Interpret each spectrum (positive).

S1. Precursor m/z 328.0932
73.066 40
83.050 16 C5H7O+
101.024 37 C4H5O3+
101.061 41
105.071 88 C8H9+
115.039 16 C5H7O3+
115.076 35
129.055 40 C6H9O3+
143.071 61
144.044 30 C9H6NO+
163.075 39 C10H11O2+
181.086 17
185.043 16 C6H7N3O4+•
185.071 44 C11H9N2O+
213.066 100 C12H9N2O2+
238.097 20
264.077 25 C15H10N3O2+ (CH2O2 + H2O lost)
268.072 33 C14H10N3O3+ (C2H4O2 lost)
282.087 64 C15H12N3O3+ (CH2O2 lost)
293.139 21
310.082 21 C16H12N3O4+ (H2O lost)
328.093 68 precursor
Assignment: Ion C16H14N3O5+, likely [M+H]+ of C16H13N3O5; structure open. Estimated probability 0.92. Eluted at 7.1 min.

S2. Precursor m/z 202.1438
57.071 4
73.066 10 C4H9O+
85.029 2
85.102 9 C6H13+
86.097 7 C5H12N+
90.056 33 C3H8NO2+
99.081 2
101.024 12 C4H5O3+
101.060 8 C5H9O2+
111.045 3
113.097 10 C7H13O+ (C3H7NO2 lost)
114.128 100 C7H16N+ (C3H4O3 lost)
115.132 8
128.108 6 C7H14NO+ (C3H6O2 lost)
129.055 8 C6H9O3+ (C4H11N lost)
141.091 3
156.138 19 C9H18NO+ (CH2O2 lost)
157.142 2
160.133 26 C8H18NO2+ (C2H2O lost)
161.137 3
Assignment: Ion C10H20NO3+, likely [M+H]+ of C10H19NO3; structure open. Likely class: Carboxylic acids and derivatives. Estimated probability 0.99. Eluted at 6.4 min.
Structure candidates for C10H19NO3 [M+H]+, most likely first: N-Acetylaminooctanoic acid, CCCCCCC(NC(C)=O)C(=O)O: 0.42; something else: 0.58

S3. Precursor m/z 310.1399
60.045 3
73.066 12 C4H9O+
86.097 10 C5H12N+
87.081 3
97.102 4
101.060 5 C5H9O2+
115.076 5 C6H11O2+
121.029 4 C7H5O2+
132.102 3
140.034 3
143.071 7
151.050 100 C7H7N2O2+
152.054 8
152.107 3
173.045 6 C7H9O5+
178.086 3
179.045 83 C8H7N2O3+
180.049 7
217.075 4
263.082 12
281.092 12
282.096 3
Assignment: Ion C14H20N3O5+, likely [M+H]+ of C14H19N3O5; structure open. Likely class: Carboxylic acids and derivatives. Estimated probability 0.97. Eluted at 6.3 min.

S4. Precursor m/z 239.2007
69.071 9 C5H9+
81.071 9 C6H9+
95.086 29 C7H11+
99.081 14 C6H11O+
105.070 9 C8H9+
107.086 13 C8H11+
109.102 17 C8H13+
119.086 20 C9H11+
121.102 14 C9H13+
123.117 33 C9H15+
125.097 9 C8H13O+
133.102 27
135.117 100 C10H15+
136.121 13
143.107 11 C8H15O2+ (C7H12 lost)
147.117 12
149.133 9 C11H17+ (C4H10O2 lost)
161.133 28 C12H17+ (C3H10O2 lost)
163.148 9 C12H19+ (C3H8O2 lost)
203.180 61 C15H23+ (2 H2O lost)
204.183 12
221.190 14 C15H25O+ (H2O lost)
Assignment: Ion C15H27O2+, likely [M+H]+ of C15H26O2; structure open. Estimated probability 0.74. Eluted at 6.9 min.
Structure candidates for C15H26O2 [M+H]+, most likely first: Bisabolol oxide A, CC1=CCC(C2(C)CCC(O)C(C)(C)O2)CC1: 0.22; Bisabolol oxide B, CC1=CCC(C2(C)CCC(C(C)(C)O)O2)CC1: 0.07; Armillariol A, CC1=CCC(C(C)=CCC(O)C(C)(C)O)CC1: 0.05; something else: 0.66

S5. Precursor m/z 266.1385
69.071 6 C5H9+
72.082 100 C4H10N+
73.066 11 C4H9O+
101.060 7 C5H9O2+
105.071 16 C8H9+
115.076 12 C6H11O2+
118.087 20 C5H12NO2+
120.081 19 C8H10N+
121.029 8 C7H5O2+
121.065 8 C8H9O+
135.081 6 C9H11O+
136.062 11
143.071 30
147.044 17 C9H7O2+
157.086 6 C8H13O3+
163.075 6 C10H11O2+
166.086 9 C9H12NO2+
177.055 6 C10H9O3+ (C4H11NO lost)
220.133 44 C13H18NO2+ (CH2O2 lost)
221.135 9
227.139 7
266.136 21
Assignment: The ion is C14H20NO4+. Likely class: Carboxylic acids and derivatives. Estimated probability 0.99. Eluted at 6.4 min.

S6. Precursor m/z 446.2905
69.071 16 C5H9+
76.040 14 C2H6NO2+
107.050 14 C7H7O+
143.071 11
165.055 10 C9H9O3+
199.148 7 C15H19+
209.134 11 C16H17+
221.117 10 C13H17O3+
227.143 30 C16H19O+
235.148 9 C18H19+
253.159 19 C18H21O+
317.227 37 C24H29+
318.230 11
335.237 100 C24H31O+
336.240 29
353.248 30 C24H33O2+ (C2H7NO3 lost)
354.251 8
371.258 6 C24H35O3+ (C2H5NO2 lost)
410.270 20 C26H36NO3+ (2 H2O lost)
411.272 9
428.278 16
429.284 7
Assignment: The ion is C26H40NO5+. Likely class: Steroids and steroid derivatives. Estimated probability 0.99. Eluted at 6.4 min.

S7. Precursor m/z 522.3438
132.066 83 C5H10NO3+
135.081 19 C9H11O+
150.077 10
209.117 20
209.133 15 C16H17+
213.164 13 C16H21+
227.143 20 C16H19O+
232.118 10
253.068 10
295.242 9 C22H31+
319.242 47
320.246 12
337.253 100
338.256 26
394.274 8
468.311 89 C29H42NO4+ (3 H2O lost)
469.314 35
486.321 46 C29H44NO5+ (2 H2O lost)
487.325 17
504.332 24
505.335 9
522.344 11 precursor
Assignment: Level 3: related to the [M+H]+ ion of Pro-CA, CC(CCC(=O)N1CCCC1C(=O)O)C1CCC2C3C(O)CC4CC(O)CCC4(C)C3CC(O)C12C, with +O (+15.9949 Da). (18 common, 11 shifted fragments) So [M+H]+ of C29H47NO7. The formula is firmer than the structure. Eluted at 6.7 min.

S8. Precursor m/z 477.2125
90.056 3
101.024 7 C4H5O3+
105.071 4
107.050 3
133.065 5 C9H9O+
135.081 62 C9H11O+
136.084 7
151.039 3
173.096 33 C12H13O+
174.100 5
175.060 25 C7H11O5+
191.107 6 C12H15O2+
209.117 100 C12H17O3+
210.121 13
227.143 4
317.227 3
335.237 11
337.252 5
353.248 4
355.263 36
356.266 5
424.285 3
Assignment: Ion C25H33O9+, likely [M+H]+ of C25H32O9; structure open. Likely class: Benzene and substituted derivatives. Estimated probability 0.94. Eluted at 6.9 min.
Structure candidates for C25H32O9 [M+H]+, most likely first: CC(C)(c1ccc(OCC(O)CO)cc1)c1ccc(OCC(O)COC(=O)CCC(=O)O)cc1 (in silico): 0.16; something else: 0.84

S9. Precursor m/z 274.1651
57.071 17 C4H9+ from *CCCC
73.066 5
84.045 22 C4H6NO+
85.029 4
101.060 4
102.056 28 C4H8NO2+
109.102 4 C8H13+
113.060 3
115.076 4
127.112 19 C8H15O+ from *C(=O)CCCCCCC
129.055 4
130.050 81 C5H8NO3+
131.054 5
143.071 7
148.061 100 C5H10NO4+ from *NC(CCC(=O)O)C(=O)O
149.064 6
255.173 3
272.176 19
Assignment: Neutral formula C13H23NO5 ([M+H]+); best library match Glu-C8:0, SMILES C(CC(NC(=O)CCCCCCC)C(=O)O)C(=O)O. Isomers are not excluded. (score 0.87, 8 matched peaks). Eluted at 6.6 min.

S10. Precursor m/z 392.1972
57.071 8 C4H9+
71.087 14 C5H11+
101.060 8 C5H9O2+
118.066 9 C8H8N+
129.055 7 C6H9O3+
130.066 52 C9H8N+
143.071 32
144.081 14 C10H10N+
149.024 100 C8H5O3+
150.027 10
158.097 7 C11H12N+
167.034 7
172.076 50 C11H10NO+
186.092 42 C12H12NO+
190.087 50 C11H12NO2+
198.092 13 C13H12NO+
201.102 9 C12H13N2O+
209.117 7 C12H17O3+
216.102 7 C13H14NO2+
227.118 7 C14H15N2O+
245.129 42 C14H17N2O2+
246.132 7
Assignment: Ion C23H26N3O3+, likely [M+H]+ of C23H25N3O3; structure open. Estimated probability 0.95. Eluted at 6.3 min.
Structure candidates for C23H25N3O3 [M+H]+, most likely first: Colletotryptin D, CC(=O)NCCc1c(C(c2c[nH]c3ccccc23)C(O)CO)[nH]c2ccccc12: 0.50; something else: 0.50

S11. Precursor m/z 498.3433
75.027 9
131.049 11 C9H7O+
135.081 22 C9H11O+
167.026 32
169.023 14
173.096 29 C12H13O+
185.037 14
191.107 8 C12H15O2+
227.083 37
229.080 20
253.159 11 C18H21O+
317.227 29
335.237 100 C24H31O+
336.240 28
353.248 47 C24H33O2+
354.251 13
371.258 23 C24H35O3+
427.284 29 C27H39O4+ (H9NO3 lost)
428.288 8
445.295 64 C27H41O5+ (2 H2O + NH3 lost)
446.298 20
463.305 9
Assignment: Ion C27H48NO7+, likely [M+NH4]+ of C27H44O7; structure open. Likely class: Steroids and steroid derivatives. Estimated probability 0.90. Eluted at 7.0 min.
Structure candidates for C27H44O7 [M+NH4]+, most likely first: CC(CCC(=O)OCC(O)CO)C1CCC2C3C(=O)CC4CC(O)CCC4(C)C3CC(O)C12C (in silico): 0.20; something else: 0.80

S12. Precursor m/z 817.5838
213.164 4
241.195 3
319.241 5
337.252 8 C24H33O+
355.263 100 C24H35O2+
356.267 27
357.271 2
373.274 16 C24H37O3+
374.279 2
Assignment: The ion is C48H81O10+. Likely class: Steroids and steroid derivatives. Estimated probability 1.00. Eluted at 6.9 min.
Structure candidates for C24H40O5 [2M+H]+, most likely first: cholic acid, CC(CCC(=O)O)C1CCC2C3C(O)CC4CC(O)CCC4(C)C3CC(O)C12C: 0.30; something else: 0.70

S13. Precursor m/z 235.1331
69.071 13 C5H9+
86.061 6
91.055 11 C7H7+
105.071 100 C8H9+
106.074 6
107.050 2
109.029 4
114.055 4
115.076 5 C6H11O2+
120.081 23
121.029 19 C7H5O2+
131.086 3
158.109 4
162.091 9
173.133 8 C13H17+ (CH2O3 lost)
175.112 2
189.128 4 C13H17O+ (CH2O2 lost)
191.119 3
193.123 22 C12H17O2+ (C2H2O lost)
194.118 3
217.122 17 C14H17O2+ (H2O lost)
218.126 3
Assignment: Formula only (level 4): ion C14H19O3+; adduct uncertain. Eluted at 6.9 min.

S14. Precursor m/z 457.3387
72.082 87 C4H10N+
86.097 78 C5H12N+
101.060 9 C5H9O2+
115.076 8 C6H11O2+
120.081 7 C8H10N+
132.102 9 C6H14NO2+
135.045 8 C8H7O2+
143.071 9
151.039 15 C8H7O3+
158.060 13 C10H8NO+
179.035 10 C9H7O4+
185.165 20 C10H21N2O+
199.181 86 C11H23N2O+
200.184 12
213.160 21 C11H21N2O2+
215.119 7 C13H15N2O+
217.076 8
227.175 100 C12H23N2O2+
228.179 15
231.170 48 C11H23N2O3+
232.174 7
331.129 8
Assignment: Ion C23H45N4O5+, likely [M+H]+ of C23H44N4O5; structure open. Estimated probability 0.93. Eluted at 6.3 min.

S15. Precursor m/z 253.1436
73.066 5 C4H9O+
107.086 8 C8H11+
109.029 6 C6H5O2+
111.044 6 C6H7O2+
113.964 11
121.029 6 C7H5O2+
127.076 24 C7H11O2+
131.975 5
135.081 4 C9H11O+
137.097 5 C9H13O+
143.071 12
163.075 5 C10H11O2+ (C4H10O2 lost)
165.091 6 C10H13O2+ (C4H8O2 lost)
175.112 6 C12H15O+ (C2H6O3 lost)
180.066 4
181.086 9 C10H13O3+ (C4H8O lost)
183.077 8
189.127 4 C13H17O+ (CH2O2 + H2O lost)
193.123 11 C12H17O2+ (C2H4O2 lost)
207.138 16 C13H19O2+ (CH2O2 lost)
217.122 5 C14H17O2+ (2 H2O lost)
253.143 100 precursor
Assignment: Ion C14H21O4+; neutral C14H20O4, RDBE 5; structure open. Eluted at 6.5 min.

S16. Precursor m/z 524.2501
73.066 3
101.060 3
103.040 3
107.050 2
117.055 3
133.065 3
135.081 32 C9H11O+
136.084 4
143.070 4
173.096 42 C12H13O+
174.100 6
191.107 7 C12H15O2+
205.070 5
209.117 100 C12H17O3+
210.121 15
227.084 5
339.144 6 C17H23O7+
436.174 3
Assignment: Ion C26H38NO10+, likely [M+NH4]+ of C26H34O10; structure open. Likely class: Benzene and substituted derivatives. Estimated probability 0.94. Eluted at 6.5 min.

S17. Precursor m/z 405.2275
73.066 12 C4H9O+
100.113 10
101.060 14 C5H9O2+
105.071 8 C8H9+
109.102 9 C8H13+
115.076 12 C6H11O2+
121.029 9 C7H5O2+
137.097 27 C9H13O+
143.071 17
158.045 12
173.082 13 C8H13O4+
295.206 11 C21H27O+
313.180 11 C20H25O3+ (C3H8O3 lost)
313.216 29 C21H29O2+ (C2H4O4 lost)
314.219 9
323.201 13 C22H27O2+ (CH6O4 lost)
331.227 27 C21H31O3+ (C2H2O3 lost)
341.211 49 C22H29O3+ (CH2O2 + H2O lost)
342.215 13
359.222 100 C22H31O4+ (CH2O2 lost)
360.225 23
387.217 21 C23H31O5+ (H2O lost)
Assignment: Formula C23H32O6 ([M+H]+), rings plus double bonds: 8. No structure assigned. Eluted at 6.4 min.

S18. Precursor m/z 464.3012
76.040 22 C2H6NO2+
101.060 9 C5H9O2+
115.076 15 C6H11O2+
135.081 35 C9H11O+
143.071 17
145.050 28 C6H9O4+
158.081 42 C7H12NO3+
173.096 10 C12H13O+
209.117 77 C12H17O3+
227.143 20 C16H19O+
253.158 11
279.123 34 C15H19O5+
317.227 27 C24H29+
335.237 100 C24H31O+
336.240 33
353.248 38 C24H33O2+
354.251 8
410.269 57 C26H36NO3+ (3 H2O lost)
411.272 18
412.282 9
428.280 56 C26H38NO4+ (2 H2O lost)
429.283 19
Assignment: The ion is C26H42NO6+. Likely class: Steroids and steroid derivatives. Estimated probability 0.93. Eluted at 6.9 min.

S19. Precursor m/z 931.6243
76.040 4 C2H6NO2+
158.081 5 C7H12NO3+
209.133 4
213.164 3
227.143 5 C16H19O+
227.179 2
319.242 14 C24H31+
320.246 3
337.253 42 C24H33O+
338.256 11
412.285 100 C26H38NO3+
413.288 29
414.290 3
430.295 17 C26H40NO4+
431.298 5
Assignment: The ion is C52H87N2O12+. Likely class: Steroids and steroid derivatives. Estimated probability 1.00. Eluted at 7.2 min.
Structure candidates for C26H43NO6 [2M+H]+, most likely first: glycocholic acid, CC(CCC(=O)NCC(=O)O)C1CCC2C3C(O)CC4CC(O)CCC4(C)C3CC(O)C12C: 0.30; CC(CCC(=O)NCC(=O)O)C1CCC2C3(O)CCC4CC(O)CCC4(C)C3CC(O)C12C: 0.08; glycohyocholic acid, CC(CCC(=O)NCC(=O)O)C1CCC2C3C(O)C(O)C4CC(O)CCC4(C)C3CCC12C: 0.05; something else: 0.57

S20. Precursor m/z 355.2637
73.066 5 C4H9O+
81.071 6 C6H9+
83.050 6 C5H7O+
95.086 7 C7H11+
101.061 11 C5H9O2+
105.071 13 C8H9+
107.086 7 C8H11+
115.076 7 C6H11O2+
119.086 6 C9H11+
121.065 33 C8H9O+
121.102 5 C9H13+
133.102 6 C10H13+
143.071 9
145.102 6 C11H13+
147.117 7 C11H15+
159.117 8 C12H15+
161.133 6 C12H17+
207.138 6 C13H19O2+
213.164 16 C16H21+
241.195 7 C18H25+
337.254 6 C24H33O+ (H2O lost)
355.263 100 precursor
Assignment: The ion is C24H35O2+. Likely class: Steroids and steroid derivatives. Estimated probability 1.00. Eluted at 6.8 min.

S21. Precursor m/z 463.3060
129.055 16 C6H9O3+
135.081 50 C9H11O+
145.050 37 C6H9O4+
172.076 13
173.096 16 C12H13O+
209.117 80 C12H17O3+
211.148 11 C16H19+
227.143 19 C16H19O+
235.149 12 C18H19+
253.159 17 C18H21O+
279.123 48 C15H19O5+
317.227 45 C24H29+
318.229 11
335.237 100 C24H31O+
336.241 26
353.248 49 C24H33O2+
354.251 15
371.259 12 C24H35O3+ (C3H8O3 lost)
427.285 12 C27H39O4+ (2 H2O lost)
428.281 12
445.296 17 C27H41O5+ (H2O lost)
463.311 11 precursor
Assignment: The ion is C27H43O6+. Likely class: Steroids and steroid derivatives. Estimated probability 0.91. Eluted at 7.0 min.

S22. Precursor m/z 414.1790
73.066 8 C4H9O+
88.040 5 C3H6NO2+
101.060 10 C5H9O2+
107.050 7 C7H7O+
115.076 21 C6H11O2+
121.065 5 C8H9O+
130.050 12 C5H8NO3+
143.071 10
151.039 9 C8H7O3+
157.101 5 C12H13+
179.035 5
185.096 6 C13H13O+
211.112 6 C15H15O+
217.123 5 C14H17O2+
239.107 16 C16H15O2+
240.113 8
336.160 15 C21H22NO3+ (C2H3N2Na lost)
354.158 100 C21H21N3NaO+ (C2H4O2 lost)
355.161 27
364.155 8
382.165 8
414.184 6 precursor
Assignment: Ion C23H25N3NaO3+, likely [M+Na]+ of C23H25N3O3; structure open. Another ion of the same compound would help confirm this. Estimated probability 0.92. Eluted at 6.3 min.

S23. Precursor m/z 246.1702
69.071 3
70.066 3
86.097 100 C5H12N+
87.100 5
97.102 4 C7H13+
120.081 4
125.096 6 C8H13O+
132.102 37 C6H14NO2+
133.106 3
143.107 6 C8H15O2+
200.165 40 C11H22NO2+ (CH2O2 lost)
201.168 5
231.123 5
Assignment: The ion is C12H24NO4+. Likely class: Carboxylic acids and derivatives. Estimated probability 1.00. Eluted at 6.9 min.

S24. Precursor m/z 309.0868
59.050 8
73.066 41
86.097 11
87.081 37
97.102 13
101.060 17
113.060 8
115.076 16
121.029 23 C7H5O2+
129.055 9
143.071 19
151.050 71 C7H7N2O2+
162.091 10
166.086 8
173.045 17
178.087 16
179.045 62 C8H7N2O3+
263.081 74 C16H11N2O2+ (CH2O2 lost)
264.085 14
281.092 88 C16H13N2O3+ (CO lost)
282.095 18
309.087 100 precursor
Assignment: Ion formula probably C17H13N2O4+. Estimated probability 0.52. Eluted at 6.3 min.

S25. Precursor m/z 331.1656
72.082 45 C4H10N+
73.066 5 C4H9O+
84.082 3
86.097 4 C5H12N+
101.061 6 C5H9O2+
105.070 7 C8H9+
115.076 5 C6H11O2+
120.081 17 C8H10N+
138.092 87 C8H12NO+
139.095 8
140.107 27 C8H14NO+
143.071 7
153.055 4
156.102 5 C8H14NO2+
166.086 12 C9H12NO2+
186.092 100 C12H12NO+
187.076 9 C12H11O2+
187.095 14
232.097 27 C13H14NO3+ (C5H9NO lost)
233.100 4
287.187 5
331.166 9 precursor
Assignment: The ion is C18H23N2O4+. Likely class: Carboxylic acids and derivatives. Estimated probability 1.00. Eluted at 6.9 min.

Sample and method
Sample origin: Fusarium fujikuroi
Acquired on: Q Exactive
Sample metadata: material: culture extract; treatment: conditioned medium of R. solanacearum GMI1000 (ralsolamycin producer); medium: high-nitrogen ICI medium (60 mM NH4NO3)
Project: Fusarium
